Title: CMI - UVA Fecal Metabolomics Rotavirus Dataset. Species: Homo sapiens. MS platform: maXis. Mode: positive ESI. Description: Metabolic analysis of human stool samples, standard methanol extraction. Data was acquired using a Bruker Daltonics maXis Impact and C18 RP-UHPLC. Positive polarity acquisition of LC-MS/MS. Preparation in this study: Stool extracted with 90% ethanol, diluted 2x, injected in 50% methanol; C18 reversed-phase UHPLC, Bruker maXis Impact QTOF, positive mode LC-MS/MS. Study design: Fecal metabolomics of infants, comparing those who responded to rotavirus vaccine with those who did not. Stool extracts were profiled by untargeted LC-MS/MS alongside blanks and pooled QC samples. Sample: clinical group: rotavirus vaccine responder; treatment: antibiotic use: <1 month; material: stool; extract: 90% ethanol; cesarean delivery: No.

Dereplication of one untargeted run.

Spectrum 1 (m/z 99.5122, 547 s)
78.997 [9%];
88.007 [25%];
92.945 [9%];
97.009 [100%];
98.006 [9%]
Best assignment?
No confident match or formula.

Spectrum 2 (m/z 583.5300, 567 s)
85.101 [10%] <C6H13+>;
97.101 [12%] <C7H13+>;
135.118 [10%] <C10H15+>;
149.132 [10%] <C11H17+>;
247.243 [25%] <C18H31+>;
265.254 [100%] <C18H33O+>;
266.256 [20%];
283.264 [81%] <C18H35O2+>;
284.268 [18%];
529.499 [10%] <C36H65O2+>
Which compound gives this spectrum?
C36H71O5+; most likely C36H70O5 as [M+H]+. No structure assigned. Likely class: Fatty Acyls. Confidence 0.96.
Ranked candidates for C36H70O5 [M+H]+: 0.13 12-(12-hydroxyoctadecanoyloxy)octadecanoic acid, CCCCCCC(O)CCCCCCCCCCC(=O)OC(CCCCCC)CCCCCCCCCCC(=O)O | 0.06 12-(7-hydroxyoctadecanoyloxy)octadecanoic acid, CCCCCCCCCCCC(O)CCCCCC(=O)OC(CCCCCC)CCCCCCCCCCC(=O)O | 0.81 something else

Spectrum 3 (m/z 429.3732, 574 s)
149.097 [10%] <C10H13O+>;
163.112 [23%] <C11H15O+>;
164.083 [7%];
165.092 [100%] <C10H13O2+>;
166.096 [12%];
177.092 [12%] <C11H13O2+>;
191.108 [8%];
205.124 [14%];
219.139 [8%] <C14H19O2+>;
429.374 [95%] <C29H49O2+ precursor>
Which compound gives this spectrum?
The ion is C29H49O2+. Likely class: Prenol lipids. Confidence 0.98.
Ranked candidates for C29H48O2 [M+H]+: 0.26 Cc1c(C)c2c(c(C)c1O)CCC(C)(C=CCC(C)CCCC(C)CCCC(C)C)O2 | 0.74 something else

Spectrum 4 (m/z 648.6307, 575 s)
227.204 [13%];
252.271 [7%];
264.270 [100%] <C18H34N+>;
265.272 [17%];
282.281 [16%];
337.104 [8%];
630.618 [23%] <C42H80NO2+>;
631.620 [12%];
632.634 [18%];
633.635 [6%]
What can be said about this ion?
Lipid: Cer 18:1;O2/24:1 (C42H81NO3, [M+H]+).

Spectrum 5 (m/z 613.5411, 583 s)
81.070 [25%] <C6H9+>;
95.085 [14%] <C7H11+>;
121.101 [19%] <C9H13+>;
247.246 [18%];
283.262 [35%];
313.273 [42%] <C19H37O3+>;
339.291 [41%];
577.519 [100%] <C37H69O4+>;
578.526 [39%];
610.371 [39%]
What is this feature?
The ion is C37H73O6+. Confidence 0.97.

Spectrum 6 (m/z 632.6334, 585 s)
81.030 [5%];
252.273 [7%];
264.270 [100%];
265.272 [12%];
266.276 [5%];
282.284 [14%];
283.261 [7%];
600.614 [5%];
618.619 [11%] <C41H80NO2+>;
632.639 [18%] <C42H82NO2+ precursor>
Annotation?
Fragments are those of a ceramide. Mass fits Cer 18:1;O2/24:0, C42H83NO3, as [M+H-H2O]+.

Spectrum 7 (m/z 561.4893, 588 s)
81.070 [59%] <C6H9+>;
83.085 [55%] <C6H11+>;
95.086 [45%] <C7H11+>;
97.101 [37%] <C7H13+>;
109.100 [34%];
135.119 [32%];
149.135 [31%];
247.243 [30%] <C18H31+>;
263.238 [29%] <C18H31O+>;
265.253 [100%] <C18H33O+>
What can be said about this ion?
The ion is C36H65O4+. Confidence 0.99.

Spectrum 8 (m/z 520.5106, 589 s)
82.068 [9%];
124.087 [5%];
149.045 [5%];
252.271 [12%];
264.270 [100%] <C18H34N+>;
265.272 [16%];
282.279 [21%] <C18H36NO+>;
283.033 [5%];
299.062 [7%];
520.510 [29%] <C34H66NO2+ precursor>
Which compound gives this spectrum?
The ion is C34H66NO2+. Likely class: Sphingolipids. Confidence 0.99.
